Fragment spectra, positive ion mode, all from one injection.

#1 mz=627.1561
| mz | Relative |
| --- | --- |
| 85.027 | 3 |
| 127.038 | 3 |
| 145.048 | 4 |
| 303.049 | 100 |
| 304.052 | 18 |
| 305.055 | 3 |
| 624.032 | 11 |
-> Level 2: Quercetin-3,4'-O-di-beta-glucoside | C27H30O17 | [M+H]+ | O=c1c(OC2OC(CO)C(O)C(O)C2O)c(-c2ccc(OC3OC(CO)C(O)C(O)C3O)c(O)c2)oc2cc(O)cc(O)c12 The isomer O=c1c(OC2OC(CO)C(OC3OC(CO)C(O)C(O)C3O)C(O)C2O)c(-c2ccc(O)c(O)c2)oc2cc(O)cc(O)c12 fits about as well. Retention time: 229 s.
Peak assignments: 303.049 C15H11O7+; 145.048 C6H9O4+; 127.038 C6H7O3+; 85.027 C4H5O2+

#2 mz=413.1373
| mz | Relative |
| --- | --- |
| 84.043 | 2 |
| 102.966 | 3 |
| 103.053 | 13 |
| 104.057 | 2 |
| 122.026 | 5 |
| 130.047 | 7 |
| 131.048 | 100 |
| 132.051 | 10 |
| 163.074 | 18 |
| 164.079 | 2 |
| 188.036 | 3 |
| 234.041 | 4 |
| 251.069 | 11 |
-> [M+H]+ of C18H24N2O7S; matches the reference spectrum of COc1cc(C=CCNC(CCC(=O)NC(CS)C(=O)O)C(=O)O)ccc1O. Retention time: 217 s.
Peak assignments: 234.041 C8H12NO5S+ from *C(CCC(=O)NC(CS)C(=O)O)C(=O)O; 188.036 C7H10NO3S+; 163.074 C10H11O2+ from *CC=Cc1ccc(O)c(OC)c1; 131.048 C9H7O+; 130.047 C5H8NO3+; 122.026 C3H8NO2S+; 103.053 C8H7+; 84.043 C4H6NO+

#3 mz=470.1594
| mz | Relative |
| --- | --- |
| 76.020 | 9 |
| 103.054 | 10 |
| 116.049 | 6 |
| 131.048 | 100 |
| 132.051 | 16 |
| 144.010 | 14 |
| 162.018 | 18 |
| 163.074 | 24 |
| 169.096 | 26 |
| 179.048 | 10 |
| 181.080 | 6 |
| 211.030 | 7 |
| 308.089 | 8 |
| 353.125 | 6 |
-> Likely formula C20H27N3O8S ([M+H]+, ion C20H28N3O8S+). Retention time: 214 s.
Ranked candidates for C20H27N3O8S [M+H]+: COc1cc(C=CCSCC(NC(=O)CCC(N)C(=O)O)C(=O)NCC(=O)O)ccc1O (0.23); COc1cc(C=CCNC(CCC(=O)NC(CS)C(=O)NCC(=O)O)C(=O)O)ccc1O (in silico) (0.05); something else (0.72)
Peak assignments: 353.125 C14H25O8S+; 211.030 C12H7N2S+; 181.080 C5H13N2O5+; 169.096 C8H13N2O2+; 163.074 C10H11O2+; 144.010 C5H6NO2S+; 131.048 C9H7O+; 116.049 C8H6N+; 103.054 C8H7+; 76.020 C2H6NS+

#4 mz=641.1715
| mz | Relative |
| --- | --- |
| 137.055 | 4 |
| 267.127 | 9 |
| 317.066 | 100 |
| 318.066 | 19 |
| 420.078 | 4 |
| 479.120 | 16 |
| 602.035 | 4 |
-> Composition C28H33O17+; not identified further. Retention time: 205 s.

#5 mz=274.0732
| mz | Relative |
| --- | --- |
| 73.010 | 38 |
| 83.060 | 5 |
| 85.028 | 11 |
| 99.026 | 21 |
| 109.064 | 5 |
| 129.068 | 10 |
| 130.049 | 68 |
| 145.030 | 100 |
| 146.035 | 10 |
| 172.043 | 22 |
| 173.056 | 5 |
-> Composition C11H16NO5S+; not identified further. Likely class: Carboxylic acids and derivatives. Retention time: 68 s.
Ranked candidates for C11H15NO5S [M+H]+: C=CCSCC(NC(=O)C1CCC(=O)O1)C(=O)O (in silico) (0.13); C=CCSCC(NC(=O)CCC(=O)C=O)C(=O)O (in silico) (0.03); something else (0.84)
Peak assignments: 172.043 C7H10NO2S+; 145.030 C6H9O2S+; 130.049 C5H8NO3+; 129.068 C10H9+; 109.064 C7H9O+; 99.026 C5H7S+; 85.028 C4H5O2+; 73.010 C3H5S+

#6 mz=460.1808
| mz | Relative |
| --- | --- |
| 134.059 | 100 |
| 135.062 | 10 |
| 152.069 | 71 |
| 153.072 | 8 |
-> Composition C20H30NO11+; not identified further. Retention time: 221 s.
Peak assignments: 152.069 C8H10NO2+; 134.059 C8H8NO+

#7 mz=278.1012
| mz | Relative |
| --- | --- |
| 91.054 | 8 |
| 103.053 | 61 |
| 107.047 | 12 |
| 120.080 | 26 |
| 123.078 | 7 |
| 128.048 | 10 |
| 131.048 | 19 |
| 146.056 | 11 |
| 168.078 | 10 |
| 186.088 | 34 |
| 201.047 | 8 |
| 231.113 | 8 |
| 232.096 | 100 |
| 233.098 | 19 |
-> Composition C14H16NO5+; not identified further. Retention time: 92 s.
Peak assignments: 232.096 C13H14NO3+; 186.088 C12H12NO+; 168.078 C12H10N+; 131.048 C9H7O+; 128.048 C9H6N+; 123.078 C8H11O+; 120.080 C8H10N+; 107.047 C7H7O+; 103.053 C8H7+; 91.054 C7H7+

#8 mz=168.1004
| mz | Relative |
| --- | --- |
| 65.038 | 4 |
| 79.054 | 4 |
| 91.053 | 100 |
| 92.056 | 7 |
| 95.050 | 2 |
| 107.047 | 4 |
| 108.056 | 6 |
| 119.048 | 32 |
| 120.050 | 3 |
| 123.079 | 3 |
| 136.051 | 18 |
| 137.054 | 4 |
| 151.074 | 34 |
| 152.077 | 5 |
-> 3-methoxytyramine, C9H13NO2, [M+H]+, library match (level 2). SMILES COc1cc(CCN)ccc1O. Retention time: 26 s.
Peak assignments: 151.074 C9H11O2+; 119.048 C8H7O+; 107.047 C7H7O+ hydroxybenzyl; 95.050 C6H7O+; 91.053 C7H7+ benzyl/tropylium; 79.054 C6H7+; 65.038 C5H5+

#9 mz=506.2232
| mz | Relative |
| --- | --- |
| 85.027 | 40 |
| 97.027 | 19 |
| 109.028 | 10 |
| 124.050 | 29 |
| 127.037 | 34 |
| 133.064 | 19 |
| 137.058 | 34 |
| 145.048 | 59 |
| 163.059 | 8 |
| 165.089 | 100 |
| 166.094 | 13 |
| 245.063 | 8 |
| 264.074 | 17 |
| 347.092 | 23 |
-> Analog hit: 4-Allyl-o-phenylenebis(beta-D-glucopyranoside) | C=CCc1ccc(OC2OC(CO)C(O)C(O)C2O)c(OC2OC(CO)C(O)C(O)C2O)c1 | [M+NH4]+ | delta +14.0157 | +CH2. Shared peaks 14, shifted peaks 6. Likely C22H32O12, observed as [M+NH4]+. Treat the relationship as a lead only. Retention time: 230 s.
Peak assignments: 165.089 C10H13O2+; 163.059 C6H11O5+; 145.048 C6H9O4+; 137.058 C8H9O2+; 133.064 C9H9O+; 127.037 C6H7O3+; 109.028 C6H5O2+; 97.027 C5H5O2+; 85.027 C4H5O2+

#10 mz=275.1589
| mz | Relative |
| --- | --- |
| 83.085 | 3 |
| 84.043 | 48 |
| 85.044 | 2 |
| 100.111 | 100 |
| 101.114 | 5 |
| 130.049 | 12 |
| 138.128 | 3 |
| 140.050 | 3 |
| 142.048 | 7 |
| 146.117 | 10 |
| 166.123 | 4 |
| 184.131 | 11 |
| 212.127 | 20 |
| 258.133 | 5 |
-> Level 3: related to the [M+H]+ ion of gamma-Glutamylleucine, CC(C)CC(N=C(O)CCC(N)C(=O)O)C(=O)O, with +CH2 (+14.0157 Da). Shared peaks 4, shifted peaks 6. Likely C12H22N2O5, observed as [M+H]+. Probably one more CH2 (methylated form or homolog); the site is not known. The formula is firmer than the structure. Retention time: 193 s.
Peak assignments: 212.127 C11H18NO3+; 184.131 C10H18NO2+; 166.123 C10H16NO+; 146.117 C7H16NO2+; 142.048 C6H8NO3+; 130.049 C5H8NO3+; 100.111 C6H14N+; 84.043 C4H6NO+

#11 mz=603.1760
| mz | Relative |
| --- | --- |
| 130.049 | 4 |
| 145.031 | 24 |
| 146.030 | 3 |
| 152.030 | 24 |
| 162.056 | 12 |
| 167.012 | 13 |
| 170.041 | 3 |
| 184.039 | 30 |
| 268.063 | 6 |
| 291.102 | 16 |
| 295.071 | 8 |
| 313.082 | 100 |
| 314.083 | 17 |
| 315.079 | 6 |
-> Composition C22H36N4NaO10S2+; not identified further. Retention time: 47 s.
Peak assignments: 162.056 C6H12NO2S+; 130.049 C5H8NO3+

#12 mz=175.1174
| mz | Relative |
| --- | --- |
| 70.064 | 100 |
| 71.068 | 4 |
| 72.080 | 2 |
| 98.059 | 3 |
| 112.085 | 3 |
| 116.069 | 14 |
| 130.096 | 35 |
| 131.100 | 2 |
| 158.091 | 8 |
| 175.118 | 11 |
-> Composition C6H15N4O2+; not identified further. Likely class: Carboxylic acids and derivatives. Retention time: 13 s.
Peak assignments: 175.118 C6H15N4O2+ (precursor); 158.091 C6H12N3O2+; 130.096 C5H12N3O+; 116.069 C5H10NO2+; 70.064 C4H8N+

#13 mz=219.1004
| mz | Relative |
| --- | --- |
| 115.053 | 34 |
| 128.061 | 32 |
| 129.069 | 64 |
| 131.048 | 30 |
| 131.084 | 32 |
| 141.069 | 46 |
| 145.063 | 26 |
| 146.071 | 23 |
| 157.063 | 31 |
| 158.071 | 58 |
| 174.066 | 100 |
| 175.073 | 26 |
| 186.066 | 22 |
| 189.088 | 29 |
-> Composition C13H15O3+; not identified further. Retention time: 237 s.
Peak assignments: 189.088 C12H13O2+; 175.073 C11H11O2+; 157.063 C11H9O+; 145.063 C10H9O+; 141.069 C11H9+; 131.084 C10H11+; 131.048 C9H7O+; 129.069 C10H9+; 115.053 C9H7+

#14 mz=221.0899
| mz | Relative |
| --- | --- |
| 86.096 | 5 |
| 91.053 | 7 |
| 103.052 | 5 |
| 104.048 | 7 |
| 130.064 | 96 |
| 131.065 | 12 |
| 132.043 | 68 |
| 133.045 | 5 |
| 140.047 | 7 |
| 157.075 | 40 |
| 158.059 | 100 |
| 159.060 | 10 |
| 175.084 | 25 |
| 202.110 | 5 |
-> Likely formula C11H12N2O3 ([M+H]+, ion C11H13N2O3+). Retention time: 34 s.
Ranked candidates for C11H12N2O3 [M+H]+: Oxindolylalanine, NC(CC1C(=O)Nc2ccccc21)C(=O)O (0.39); 2-amino-3-(3-hydroxyindol-3-yl)propanoic acid, NC(CC1(O)C=Nc2ccccc21)C(=O)O (0.05); 2-(3-amino-2-oxo-3,4-dihydro-1H-quinolin-4-yl)acetic acid, NC1C(=O)Nc2ccccc2C1CC(=O)O (0.04); NC1CC2(O)C(O)c3ccccc3N2C1=O (in silico) (0.03); something else (0.49)
Peak assignments: 175.084 C10H11N2O+; 158.059 C10H8NO+; 157.075 C10H9N2+; 140.047 C10H6N+; 132.043 C8H6NO+; 130.064 C9H8N+; 104.048 C7H6N+; 103.052 C8H7+; 91.053 C7H7+

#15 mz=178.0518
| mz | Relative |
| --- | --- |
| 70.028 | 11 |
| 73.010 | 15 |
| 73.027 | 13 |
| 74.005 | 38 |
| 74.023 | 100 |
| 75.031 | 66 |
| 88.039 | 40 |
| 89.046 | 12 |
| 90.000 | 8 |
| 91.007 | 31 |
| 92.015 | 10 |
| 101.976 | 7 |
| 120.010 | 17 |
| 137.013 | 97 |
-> Formula C6H11NO3S, ion [M+H]+. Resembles 2-amino-3-prop-2-enylsulfinylpropanoic acid (C=CCS(=O)CC(N)C(=O)O) but not peak for peak; possibly an isomer. Retention time: 15 s.
Peak assignments: 120.010 C3H6NO2S+; 92.015 C2H6NOS+; 90.000 C2H4NOS+; 88.039 C3H6NO2+; 74.023 C2H4NO2+; 74.005 C2H4NS+; 73.027 C3H5O2+; 73.010 C3H5S+; 70.028 C3H4NO+

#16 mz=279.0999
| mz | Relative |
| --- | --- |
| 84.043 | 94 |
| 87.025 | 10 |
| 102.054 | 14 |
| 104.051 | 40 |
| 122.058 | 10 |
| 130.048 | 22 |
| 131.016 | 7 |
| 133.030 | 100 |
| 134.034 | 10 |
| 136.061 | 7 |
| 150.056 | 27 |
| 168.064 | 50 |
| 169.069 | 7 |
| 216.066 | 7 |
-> C10H18N2O5S, [M+H]+: gamma-Glutamylmethionine or an isomer (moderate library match). CSCCC(NC(=O)CCC(N)C(=O)O)C(=O)O. Retention time: 28 s.
Peak assignments: 216.066 C9H14NO3S+; 168.064 C8H10NO3+; 150.056 C5H12NO2S+; 133.030 C5H9O2S+; 131.016 C5H7O2S+; 130.048 C5H8NO3+; 122.058 C7H8NO+; 104.051 C4H10NS+; 102.054 C4H8NO2+; 87.025 C4H7S+; 84.043 C4H6NO+

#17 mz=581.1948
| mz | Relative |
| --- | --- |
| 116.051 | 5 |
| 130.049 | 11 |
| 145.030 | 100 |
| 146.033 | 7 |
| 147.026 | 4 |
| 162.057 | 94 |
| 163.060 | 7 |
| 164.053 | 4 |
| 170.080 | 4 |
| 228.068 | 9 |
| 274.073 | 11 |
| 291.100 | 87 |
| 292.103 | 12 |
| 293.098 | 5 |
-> Composition C22H37N4O10S2+; not identified further. Retention time: 67 s.
Peak assignments: 170.080 C8H12NO3+; 162.057 C6H12NO2S+; 145.030 C6H9O2S+; 130.049 C5H8NO3+; 116.051 C5H10NS+

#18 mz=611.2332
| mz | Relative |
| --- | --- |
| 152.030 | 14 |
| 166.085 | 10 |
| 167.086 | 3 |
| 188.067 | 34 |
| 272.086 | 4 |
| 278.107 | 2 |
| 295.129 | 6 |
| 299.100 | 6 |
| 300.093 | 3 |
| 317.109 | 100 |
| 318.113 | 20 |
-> Composition C28H36N4NaO10+; not identified further. Retention time: 92 s.
Peak assignments: 166.085 C9H12NO2+

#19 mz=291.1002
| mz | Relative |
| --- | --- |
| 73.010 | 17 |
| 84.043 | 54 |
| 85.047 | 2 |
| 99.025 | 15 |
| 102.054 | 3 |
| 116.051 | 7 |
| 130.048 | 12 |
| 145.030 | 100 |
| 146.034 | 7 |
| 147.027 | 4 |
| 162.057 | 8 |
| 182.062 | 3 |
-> Composition C11H19N2O5S+; not identified further. Retention time: 67 s.
Peak assignments: 162.057 C6H12NO2S+; 145.030 C6H9O2S+; 130.048 C5H8NO3+; 116.051 C5H10NS+; 99.025 C5H7S+; 84.043 C4H6NO+; 73.010 C3H5S+

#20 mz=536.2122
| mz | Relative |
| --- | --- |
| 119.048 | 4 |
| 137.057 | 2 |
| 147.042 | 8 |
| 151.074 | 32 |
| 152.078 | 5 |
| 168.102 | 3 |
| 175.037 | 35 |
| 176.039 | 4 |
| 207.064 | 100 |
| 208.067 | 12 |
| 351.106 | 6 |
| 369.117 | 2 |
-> Composition C26H34NO11+; not identified further. Retention time: 224 s.
Peak assignments: 351.106 C17H19O8+; 207.064 C11H11O4+; 175.037 C10H7O3+; 151.074 C9H11O2+; 147.042 C9H7O2+; 119.048 C8H7O+

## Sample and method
Source given for the study: food metagenome
Acquired on: maXis
Study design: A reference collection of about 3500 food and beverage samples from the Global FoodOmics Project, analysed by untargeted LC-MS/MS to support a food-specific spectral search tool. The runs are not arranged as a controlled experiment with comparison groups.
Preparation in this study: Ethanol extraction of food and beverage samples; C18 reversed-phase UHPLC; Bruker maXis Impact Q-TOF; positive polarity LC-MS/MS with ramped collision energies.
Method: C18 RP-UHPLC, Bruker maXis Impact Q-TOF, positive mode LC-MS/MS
Extract: ethanol
Material: food and beverage
Dataset: Global Foodomics dataset 3500
Tags: food
